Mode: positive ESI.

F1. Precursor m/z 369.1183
dominant [>60%]: 147.0445 [C9H7O2+]; 175.0397 [C10H7O3+]; 177.0549 [C10H9O3+]; 207.0645 [C11H11O4+]
major [25-60%]: 208.0675; 369.1176 [C17H21O9+ precursor]
minor [5-25%]: 85.0280 [C4H5O2+]; 97.0267; 119.0508; 137.0602 [C8H9O2+]; 145.0295; 148.0504; 186.0533; 203.0807; 248.0959; 322.1068; 351.1166; 367.1652
Best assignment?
The ion is C17H21O9+. (p = 1.00). Eluted at 1.9 min.
Candidates for C17H22O10 [M+H-H2O]+, with the chance of each: 0.07 COc1cc(C=CC(=O)OCC(O)C(O)C(O)C(O)C=O)cc(OC)c1O; 0.03 sinapoyl glucose, COc1cc(C=CC(=O)C(=O)C(O)C(O)C(O)C(O)CO)cc(OC)c1O; 0.90 none of these

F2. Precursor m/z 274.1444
dominant [>60%]: 274.1444 [C16H20NO3+ precursor]
major [25-60%]: 202.0866 [C12H12NO2+ (loss of C4H8O)]; 256.1334 [C16H18NO2+ (loss of H2O)]
minor [5-25%]: 144.0806 [C10H10N+]; 172.0759 [C11H10NO+]; 226.0865 [C14H12NO2+ (loss of C2H8O)]; 257.1372
trace [<5%]: 160.0775; 173.0793; 176.0722; 188.0702 [C11H10NO2+ (loss of C5H10O)]; 196.1144; 200.0701; 203.0895; 216.1029 [C13H14NO2+ (loss of C3H6O)]; 224.1074 [C15H14NO+ (loss of CH6O2)]; 227.0910; 241.1103
What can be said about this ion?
Likely formula C16H19NO3 ([M+H]+, ion C16H20NO3+). (p = 0.93). Eluted at 1.9 min.
Candidates, with the chance of each: 0.14 COc1c(CC2OC2(C)C)c(=O)n(C)c2ccccc12 as [M+H]+; 0.11 Edulinine, COc1c(CC(O)C(C)(C)O)c(=O)n(C)c2ccccc12 as [M+H-H2O]+; 0.11 Orijanone, COc1c(CC(=O)C(C)C)c(=O)n(C)c2ccccc12 as [M+H]+; 0.06 COc1c2c(nc3c(C)cccc13)OC(C(C)(C)O)C2 as [M+H]+ (in silico); 0.58 none of these

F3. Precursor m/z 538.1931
dominant [>60%]: 207.0667 [C14H9NO+•]; 538.1927 [C25H32NO12+ precursor]
major [25-60%]: 152.0708 [C8H10NO2+]; 175.0383 [C10H7O3+]
minor [5-25%]: 124.0755 [C7H10NO+]; 128.1057; 133.1009 [C10H13+]; 134.0596 [C8H8NO+]; 147.0453; 163.0385 [C9H7O3+]; 170.0817 [C8H12NO3+]; 174.1117 [C8H16NO3+]; 177.0548 [C10H9O3+]; 247.1368; 272.1317; 281.0810 [C17H13O4+]; 520.1801 [C25H30NO11+ (loss of H2O)]
trace [<5%]: 160.0776
Identity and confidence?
Likely formula C25H31NO12 ([M+H]+, ion C25H32NO12+). (p = 0.93). Eluted at 2.0 min.
Candidates for C25H31NO12 [M+H]+, with the chance of each: 0.15 COc1cc(C=CC(=O)OCC2OC(OCc3cnc(C)c(O)c3CO)C(O)C(O)C2O)cc(OC)c1O (in silico); 0.85 none of these

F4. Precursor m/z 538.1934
dominant [>60%]: 207.0655 [C11H11O4+]; 538.1935 [C25H32NO12+ precursor]
major [25-60%]: 152.0703 [C8H10NO2+]
minor [5-25%]: 124.0757 [C7H10NO+]; 134.0586; 147.0443 [C9H7O2+]; 170.0819 [C8H12NO3+]; 174.1133 [C8H16NO3+]; 175.0397 [C10H7O3+]; 177.0548 [C10H9O3+]; 208.0686; 247.1342 [C15H19O3+]; 281.0797 [C17H13O4+]; 520.1817 [C25H30NO11+ (loss of H2O)]
trace [<5%]: 156.1031; 163.0406; 179.0695 [C10H11O3+]; 201.0557 [C12H9O3+]
Which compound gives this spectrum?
Likely formula C25H31NO12 ([M+H]+, ion C25H32NO12+). (p = 0.93). Eluted at 2.0 min.
Candidates for C25H31NO12 [M+H]+, with the chance of each: 0.19 COc1cc(C=CC(=O)OCC2OC(OCc3cnc(C)c(O)c3CO)C(O)C(O)C2O)cc(OC)c1O (in silico); 0.81 none of these

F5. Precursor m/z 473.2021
dominant [>60%]: 123.1166 [C9H15+]; 207.1379 [C13H19O2+]; 225.1491 [C13H21O3+]
major [25-60%]: 85.0280 [C4H5O2+]; 207.0654 [C11H11O4+]; 229.0864 [C14H13O3+]
minor [5-25%]: 127.0386 [C6H7O3+]; 145.0494 [C6H9O4+]; 147.1181; 149.0953 [C10H13O+]; 175.0385 [C10H7O3+]; 177.0560; 189.1261; 208.1425; 226.1534; 231.0515; 243.1022 [C15H15O3+]; 471.1895
Which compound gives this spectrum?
Likely formula C22H32O11 ([M+H]+, ion C22H33O11+). (p = 0.92). Eluted at 2.1 min.

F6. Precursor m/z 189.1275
dominant [>60%]: 189.1271 [C13H17O+ precursor]
minor [5-25%]: 133.1007 [C10H13+ (loss of C3H4O)]; 147.1170 [C11H15+ (loss of C2H2O)]; 156.0928 [C12H12+•]; 171.1169 [C13H15+ (loss of H2O)]
trace [<5%]: 119.0875; 121.0635; 130.0770 [C10H10+•]; 131.0485 [C9H7O+ (loss of C4H10)]; 133.0639 [C9H9O+ (loss of C4H8)]; 144.0926 [C11H12+•]; 145.1006 [C11H13+ (loss of C2H4O)]; 147.0794; 155.0837; 157.0990; 159.1167 [C12H15+ (loss of CH2O)]; 161.1330 [C12H17+ (loss of CO)]; 172.1232
Best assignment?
The ion is C13H17O+. (p = 0.93). Eluted at 2.1 min.

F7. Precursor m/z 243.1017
dominant [>60%]: 243.1022 [C15H15O3+ precursor]
major [25-60%]: 189.0546 [C11H9O3+ (loss of C4H6)]
minor [5-25%]: 131.0490 [C9H7O+]; 155.0870; 159.0443 [C10H7O2+ (loss of C5H8O)]; 173.0597 [C11H9O2+ (loss of C4H6O)]; 175.0391 [C10H7O3+ (loss of C5H8)]; 177.0533; 185.0600 [C12H9O2+ (loss of C3H6O)]; 187.0384 [C11H7O3+ (loss of C4H8)]; 190.0568; 201.0581; 203.0695 [C12H11O3+ (loss of C3H4)]; 211.0754 [C14H11O2+ (loss of CH4O)]; 213.0543 [C13H9O3+ (loss of C2H6)]
trace [<5%]: 128.0652; 145.0699; 215.0712 [C13H11O3+ (loss of C2H4)]
Which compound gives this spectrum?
The ion is C15H15O3+. Likely class: Coumarins and derivatives. (p = 1.00). Eluted at 2.1 min.

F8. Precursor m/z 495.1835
dominant [>60%]: 495.1848 [C22H32NaO11+ precursor]
major [25-60%]: 265.0847; 289.0523 [C9H14NaO9+]
minor [5-25%]: 127.0377; 147.1146; 177.0500; 239.0912 [C12H15O5+]; 251.0678; 267.1032; 451.1917 [C21H32NaO9+ (loss of CO2)]
trace [<5%]: 121.1019 [C9H13+]; 207.0642 [C11H11O4+]; 229.1234 [C15H17O2+]; 249.0612 [C9H13O8+]; 266.0846; 492.1484; 493.1749; 493.2334
Best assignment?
The ion is C22H32NaO11+. (p = 0.90). Eluted at 2.1 min.

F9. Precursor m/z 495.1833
dominant [>60%]: 495.1841 [C22H32NaO11+ precursor]
major [25-60%]: 289.0540
minor [5-25%]: 229.1204 [C13H18NaO2+]; 251.0700 [C16H11O3+]; 265.0829; 267.1007 [C17H15O3+]; 290.0566
trace [<5%]: 105.0185 [C3H5O4+]; 127.0392 [C6H7O3+]; 147.1167 [C11H15+]; 177.0540 [C10H9O3+]; 245.0664 [C10H13O7+]; 249.1118 [C14H17O4+]; 287.0382; 291.0581; 451.1986; 453.1786; 493.1728
Which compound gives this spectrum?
Likely formula C22H32O11 ([M+Na]+, ion C22H32NaO11+). (p = 0.96). Eluted at 2.1 min.

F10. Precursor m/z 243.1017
dominant [>60%]: 243.1019 [C15H15O3+ precursor]
major [25-60%]: 187.0381 [C11H7O3+ (loss of C4H8)]; 189.0549 [C11H9O3+ (loss of C4H6)]
minor [5-25%]: 131.0488 [C9H7O+]; 143.0480; 159.0445 [C10H7O2+ (loss of C5H8O)]; 173.0614; 175.0383 [C10H7O3+ (loss of C5H8)]; 201.0565; 213.0551 [C13H9O3+ (loss of C2H6)]
trace [<5%]: 128.0613; 155.0857 [C12H11+ (loss of C3H4O3)]; 165.0712; 177.0554 [C10H9O3+ (loss of C5H6)]; 203.0719; 211.0718; 213.0945; 215.0683
Annotation?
The ion is C15H15O3+. (p = 1.00). Eluted at 2.1 min.

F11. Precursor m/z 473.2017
dominant [>60%]: 207.1385 [C13H19O2+]; 225.1488 [C13H21O3+]
major [25-60%]: 123.1164 [C9H15+]; 207.0656 [C11H11O4+]
minor [5-25%]: 85.0282 [C4H5O2+]; 105.0189 [C3H5O4+]; 127.0390 [C6H7O3+]; 145.0492 [C6H9O4+]; 147.1169 [C11H15+]; 149.0961 [C10H13O+]; 175.0403; 177.0541 [C10H9O3+]; 189.1282 [C13H17O+]; 208.1414; 226.1517; 229.0862 [C14H13O3+]; 231.0491 [C9H11O7+]; 473.2050 [C22H33O11+ precursor]
Which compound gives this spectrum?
Likely formula C22H32O11 ([M+H]+, ion C22H33O11+). (p = 0.95). Eluted at 2.2 min.

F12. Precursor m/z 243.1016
dominant [>60%]: 243.1010 [C15H15O3+ precursor]
major [25-60%]: 131.0483 [C9H7O+]; 189.0556 [C11H9O3+ (loss of C4H6)]
minor [5-25%]: 128.0588; 159.0430; 173.0592 [C11H9O2+ (loss of C4H6O)]; 175.0379 [C10H7O3+ (loss of C5H8)]; 177.0523; 187.0378; 201.0546 [C12H9O3+ (loss of C3H6)]; 203.0734; 212.0823 [C14H12O2+•]; 213.0540 [C13H9O3+ (loss of C2H6)]
trace [<5%]: 115.0562; 122.0248; 129.0679; 211.0823; 229.0851 [C14H13O3+ (loss of CH2)]
Best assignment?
The ion is C15H15O3+. (p = 1.00). Eluted at 2.2 min.

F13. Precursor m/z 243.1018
dominant [>60%]: 243.1021 [C15H15O3+ precursor]
major [25-60%]: 131.0493 [C9H7O+]; 189.0549 [C11H9O3+ (loss of C4H6)]
minor [5-25%]: 159.0438 [C10H7O2+ (loss of C5H8O)]; 165.0729; 173.0585; 175.0373; 177.0556 [C10H9O3+ (loss of C5H6)]; 187.0397 [C11H7O3+ (loss of C4H8)]; 190.0601; 197.0592 [C13H9O2+ (loss of C2H6O)]; 201.0538 [C12H9O3+ (loss of C3H6)]; 211.0788; 213.0583
trace [<5%]: 115.0540 [C9H7+]; 117.0690 [C9H9+]; 143.0479; 212.0826 [C14H12O2+•]
Identity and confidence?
The ion is C15H15O3+. (p = 1.00). Eluted at 2.2 min.

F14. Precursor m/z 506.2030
dominant [>60%]: 207.0654 [C11H11O4+]
minor [5-25%]: 119.0494 [C8H7O+]; 147.0426; 175.0389 [C10H7O3+]; 177.0537 [C10H9O3+]; 178.0579; 208.0695; 229.0903; 251.0703 [C16H11O3+]; 259.0966 [C15H15O4+]; 281.0791 [C17H13O4+]; 369.1169 [C17H21O9+]
trace [<5%]: 145.0290 [C9H5O2+]; 145.0509; 265.0799; 269.0769; 503.2413; 506.2087
What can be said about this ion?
The ion is C25H32NO10+. (p = 0.99). Eluted at 2.2 min.

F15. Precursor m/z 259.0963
dominant [>60%]: 259.0960 [C15H15O4+ precursor]
major [25-60%]: 229.0489 [C13H9O4+ (loss of C2H6)]
minor [5-25%]: 189.0571; 201.0545 [C12H9O3+ (loss of C3H6O)]; 205.0494 [C11H9O4+ (loss of C4H6)]; 213.0561; 217.0496 [C12H9O4+ (loss of C3H6)]; 227.0697 [C14H11O3+ (loss of CH4O)]; 244.0705
trace [<5%]: 173.0603 [C11H9O2+ (loss of C4H6O2)]; 177.0523; 202.0255; 202.0876; 226.0614; 228.0741; 230.0517; 243.0626; 243.1030
Annotation?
The ion is C15H15O4+. (p = 1.00). Eluted at 2.3 min.

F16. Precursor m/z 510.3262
dominant [>60%]: 510.3266 [C24H48NO10+ precursor]
major [25-60%]: 348.2734 [C18H38NO5+]
minor [5-25%]: 251.0677; 281.0787; 312.2526 [C18H34NO3+]; 330.2629 [C18H36NO4+]; 349.2772
trace [<5%]: 81.0685; 133.1004 [C10H13+]; 145.0274 [C9H5O2+]; 175.0375; 177.0543 [C10H9O3+]; 203.0681; 276.2341; 289.0551; 294.2394; 299.0850; 331.2665
What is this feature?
The ion is C24H48NO10+. (p = 0.92). Eluted at 2.3 min.

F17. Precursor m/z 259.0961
dominant [>60%]: 259.0965 [C15H15O4+ precursor]
major [25-60%]: 229.0492 [C13H9O4+ (loss of C2H6)]
minor [5-25%]: 201.0539 [C12H9O3+ (loss of C3H6O)]; 205.0500 [C11H9O4+ (loss of C4H6)]; 227.0698 [C14H11O3+ (loss of CH4O)]
trace [<5%]: 171.0821; 189.0540 [C11H9O3+ (loss of C4H6O)]; 199.0734; 202.0228; 213.0539 [C13H9O3+ (loss of C2H6O)]; 217.0484 [C12H9O4+ (loss of C3H6)]; 217.0861 [C13H13O3+ (loss of C2H2O)]; 229.0827; 230.0494; 231.0641 [C13H11O4+ (loss of C2H4)]; 243.0655 [C14H11O4+ (loss of CH4)]; 243.1009; 244.0727 [C14H12O4+•]
What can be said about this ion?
The ion is C15H15O4+. (p = 1.00). Eluted at 2.3 min.

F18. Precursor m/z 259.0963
dominant [>60%]: 259.0965 [C15H15O4+ precursor]
major [25-60%]: 229.0491 [C13H9O4+ (loss of C2H6)]
minor [5-25%]: 189.0534; 201.0548 [C12H9O3+ (loss of C3H6O)]; 205.0494 [C11H9O4+ (loss of C4H6)]; 217.0497 [C12H9O4+ (loss of C3H6)]; 227.0687; 244.0715 [C14H12O4+•]
trace [<5%]: 131.0498 [C9H7O+]; 161.0581; 171.0754; 185.0603 [C12H9O2+ (loss of C3H6O2)]; 213.0555 [C13H9O3+ (loss of C2H6O)]; 217.0852 [C13H13O3+ (loss of C2H2O)]; 226.0594; 228.0759; 230.0553; 243.0637 [C14H11O4+ (loss of CH4)]
What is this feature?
The ion is C15H15O4+. Likely class: Coumarins and derivatives. (p = 1.00). Eluted at 2.3 min.

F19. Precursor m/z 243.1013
dominant [>60%]: 243.1021 [C15H15O3+ precursor]
major [25-60%]: 189.0535 [C11H9O3+ (loss of C4H6)]
minor [5-25%]: 128.0623 [C10H8+•]; 131.0487 [C9H7O+]; 159.0427; 173.0569; 175.0406; 187.0395 [C11H7O3+ (loss of C4H8)]; 201.0543 [C12H9O3+ (loss of C3H6)]; 213.0538 [C13H9O3+ (loss of C2H6)]; 229.0841
trace [<5%]: 145.0629; 157.0633; 160.0746; 161.0576; 177.0539 [C10H9O3+ (loss of C5H6)]; 200.0825; 203.0695 [C12H11O3+ (loss of C3H4)]
Annotation?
The ion is C15H15O3+. (p = 1.00). Eluted at 2.3 min.

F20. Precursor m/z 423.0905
dominant [>60%]: 423.0912 [C17H20NaO11+ precursor]
minor [5-25%]: 379.1018 [C16H20NaO9+ (loss of CO2)]
trace [<5%]: 139.0380 [C7H7O3+]; 152.0193; 175.0356 [C8H8NaO3+]; 176.0706; 177.9976; 185.1129; 203.0275; 204.0334; 221.0379; 227.0526 [C8H12NaO6+]; 271.0424 [C9H12NaO8+]; 324.0661; 337.0904 [C14H18NaO8+ (loss of C3H2O3)]; 361.0891 [C16H18NaO8+ (loss of CH2O3)]; 375.1228; 380.1033
What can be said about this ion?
Likely formula C17H20O11 ([M+Na]+, ion C17H20NaO11+). (p = 0.92). Eluted at 2.4 min.

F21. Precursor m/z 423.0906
dominant [>60%]: 423.0909 [C17H20NaO11+ precursor]
minor [5-25%]: 379.1010 [C16H20NaO9+ (loss of CO2)]
trace [<5%]: 175.0370 [C8H8NaO3+]; 185.0434 [C8H9O5+]; 185.1155; 188.0691; 203.0288; 221.0370; 227.0531 [C8H12NaO6+]; 242.1172; 260.1320; 271.0431 [C9H12NaO8+]; 324.0631; 337.0903 [C14H18NaO8+ (loss of C3H2O3)]; 338.0942; 380.1036
Annotation?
Likely formula C17H20O11 ([M+Na]+, ion C17H20NaO11+). (p = 0.96). Eluted at 2.4 min.

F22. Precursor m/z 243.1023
dominant [>60%]: 189.0543 [C11H9O3+ (loss of C4H6)]; 243.1021 [C15H15O3+ precursor]
major [25-60%]: 131.0492 [C9H7O+]
minor [5-25%]: 117.0702 [C9H9+]; 145.0657 [C10H9O+ (loss of C5H6O2)]; 159.0428; 173.0586; 187.0384 [C11H7O3+ (loss of C4H8)]; 190.0584; 201.0547 [C12H9O3+ (loss of C3H6)]; 203.0704 [C12H11O3+ (loss of C3H4)]
trace [<5%]: 128.0609; 147.0810 [C10H11O+ (loss of C5H4O2)]; 157.0909; 168.0558; 177.0558; 213.0579; 228.0789
What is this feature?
The ion is C15H15O3+. (p = 1.00). Eluted at 2.4 min.

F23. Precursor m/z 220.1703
dominant [>60%]: 220.1695 [C14H22NO+ precursor]
minor [5-25%]: 118.0645 [C8H8N+]; 176.1427 [C12H18N+ (loss of C2H4O)]
trace [<5%]: 81.0691 [C6H9+]; 121.0306; 121.1009 [C9H13+ (loss of C5H9NO)]; 133.0886; 135.1176 [C10H15+ (loss of C4H7NO)]; 146.0966 [C10H12N+ (loss of C4H10O)]; 147.1175 [C11H15+ (loss of C3H7NO)]; 159.1247; 162.0922 [C10H12NO+ (loss of C4H10)]; 176.1074 [C11H14NO+ (loss of C3H8)]; 177.1122; 177.1492; 190.1224 [C12H16NO+ (loss of C2H6)]; 201.1651; 203.1786
What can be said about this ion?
Likely formula C14H21NO ([M+H]+, ion C14H22NO+). (p = 0.93). Eluted at 2.5 min.
Candidates for C14H21NO [M+H]+, with the chance of each: 0.14 4-(4-butylphenyl)morpholine, CCCCc1ccc(N2CCOCC2)cc1; 0.05 4-[4-(2-methylpropyl)phenyl]morpholine, CC(C)Cc1ccc(N2CCOCC2)cc1; 0.04 4-[3-(2-methylpropyl)phenyl]morpholine, CC(C)Cc1cccc(N2CCOCC2)c1; 0.77 none of these

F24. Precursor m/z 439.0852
dominant [>60%]: 439.0865 [C17H20NaO12+ precursor]
major [25-60%]: 407.0601 [C16H16NaO11+ (loss of CH4O)]
minor [5-25%]: 109.1009 [C8H13+]; 123.1185; 151.1119 [C10H15O+]; 274.0699; 275.0762 [C11H15O8+]; 289.0540; 363.0704; 408.0593; 437.2172
trace [<5%]: 159.0052 [C7H4NaO3+]; 227.0555 [C10H11O6+]; 229.1536; 242.1197; 243.1588; 321.0550; 397.1835
What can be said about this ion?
Likely formula C17H20O12 ([M+Na]+, ion C17H20NaO12+). (p = 0.94). Eluted at 2.5 min.

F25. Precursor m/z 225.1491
dominant [>60%]: 121.1005 [C9H13+]; 151.0749 [C9H11O2+ (loss of C4H10O)]
major [25-60%]: 105.0701 [C8H9+]; 127.0755 [C7H11O2+ (loss of C6H10O)]; 207.1380 [C13H19O2+ (loss of H2O)]
minor [5-25%]: 93.0705 [C7H9+]; 95.0843; 97.0671; 119.0843; 123.0813 [C8H11O+]; 133.0655; 137.1307; 152.0796; 161.1309; 169.0886; 189.1245; 208.1450 [C13H20O2+•]; 225.1476 [C13H21O3+ precursor]
Best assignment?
The ion is C13H21O3+. (p = 1.00). Eluted at 2.6 min.

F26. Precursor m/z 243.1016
dominant [>60%]: 189.0554 [C11H9O3+ (loss of C4H6)]; 243.1011 [C15H15O3+ precursor]
major [25-60%]: 131.0496 [C9H7O+]
minor [5-25%]: 83.0495 [C5H7O+]; 115.0546 [C9H7+]; 143.0489 [C10H7O+]; 145.0625; 159.0453; 175.0413; 177.0521; 187.0392 [C11H7O3+ (loss of C4H8)]; 190.0558; 201.0526; 213.0556 [C13H9O3+ (loss of C2H6)]; 229.0860 [C14H13O3+ (loss of CH2)]
trace [<5%]: 185.0580; 201.0885; 214.0569
Identity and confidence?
The ion is C15H15O3+. (p = 1.00). Eluted at 2.7 min.

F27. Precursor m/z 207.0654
dominant [>60%]: 207.0660 [C11H11O4+ precursor]
major [25-60%]: 119.0484 [C8H7O+ (loss of C3H4O3)]; 147.0445 [C9H7O2+ (loss of C2H4O2)]; 175.0384 [C10H7O3+ (loss of CH4O)]
minor [5-25%]: 91.0549 [C7H7+]; 120.0540; 176.0428; 179.0706 [C10H11O3+ (loss of CO)]
trace [<5%]: 89.0391 [C7H5+]; 132.0190; 133.0202; 134.0341; 136.0519; 139.0760; 149.0240 [C8H5O3+ (loss of C3H6O)]; 157.0387; 163.0390 [C9H7O3+ (loss of C2H4O)]; 164.0498
What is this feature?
The ion is C11H11O4+. Likely class: Cinnamic acids and derivatives. (p = 1.00). Eluted at 2.7 min.

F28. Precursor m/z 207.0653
dominant [>60%]: 175.0398 [C10H7O3+ (loss of CH4O)]; 207.0657 [C11H11O4+ precursor]
major [25-60%]: 119.0489 [C8H7O+ (loss of C3H4O3)]; 147.0439 [C9H7O2+ (loss of C2H4O2)]
minor [5-25%]: 91.0534 [C7H7+]; 157.0395; 164.0457; 176.0431; 179.0704 [C10H11O3+ (loss of CO)]
trace [<5%]: 118.0390; 120.0523; 132.0212; 133.0278; 135.0439; 136.0508; 145.0282; 148.0468; 149.0226 [C8H5O3+ (loss of C3H6O)]
Which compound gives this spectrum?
The ion is C11H11O4+. Likely class: Cinnamic acids and derivatives. (p = 1.00). Eluted at 2.8 min.

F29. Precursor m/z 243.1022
dominant [>60%]: 189.0550 [C11H9O3+ (loss of C4H6)]; 243.1026 [C15H15O3+ precursor]
major [25-60%]: 131.0493 [C9H7O+]; 159.0434 [C10H7O2+ (loss of C5H8O)]; 201.0546 [C12H9O3+ (loss of C3H6)]
minor [5-25%]: 115.0532 [C9H7+]; 128.0627 [C10H8+•]; 129.0714; 155.0881; 157.0657 [C11H9O+ (loss of C4H6O2)]; 173.0610; 175.0405; 185.0592 [C12H9O2+ (loss of C3H6O)]; 187.0413; 190.0628 [C11H10O3+•]; 213.0585; 214.0620; 215.0676
Identity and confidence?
The ion is C15H15O3+. (p = 1.00). Eluted at 2.9 min.

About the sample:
Sample origin: Citrus sinensis
Acquired on: maXis 4G
Preparation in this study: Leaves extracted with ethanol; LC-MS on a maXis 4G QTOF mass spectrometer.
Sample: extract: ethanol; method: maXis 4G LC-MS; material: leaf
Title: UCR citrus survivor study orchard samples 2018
